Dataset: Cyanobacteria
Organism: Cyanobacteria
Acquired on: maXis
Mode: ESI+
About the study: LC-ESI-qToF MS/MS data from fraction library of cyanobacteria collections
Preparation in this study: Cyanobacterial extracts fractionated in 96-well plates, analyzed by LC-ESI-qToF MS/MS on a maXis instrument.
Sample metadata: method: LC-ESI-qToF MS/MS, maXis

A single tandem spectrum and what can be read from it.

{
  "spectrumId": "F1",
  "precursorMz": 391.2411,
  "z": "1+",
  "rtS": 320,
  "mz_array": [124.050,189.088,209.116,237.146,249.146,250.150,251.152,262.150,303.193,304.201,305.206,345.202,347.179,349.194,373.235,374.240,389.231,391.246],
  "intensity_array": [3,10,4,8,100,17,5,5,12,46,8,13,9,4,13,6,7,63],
  "ann": ["","C10H14NaO2+","","","","","","","","","","C19H30NaO4+ (C2H6O lost)","C18H28NaO5+ (C3H8 lost)","","C21H34NaO4+ (H2O lost)","","","C21H36NaO5+ (precursor)"]
}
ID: [M+Na]+ of C21H36O5: Carboprost, CCCCCC(C)(O)C=CC1C(O)CC(O)C1CC=CCCCC(=O)O, or an isomer much like it. (p = 0.92).
Candidates for C21H36O5 [M+Na]+, with the chance of each: Carboprost, CCCCCC(C)(O)C=CC1C(O)CC(O)C1CC=CCCCC(=O)O 0.11; other 0.89
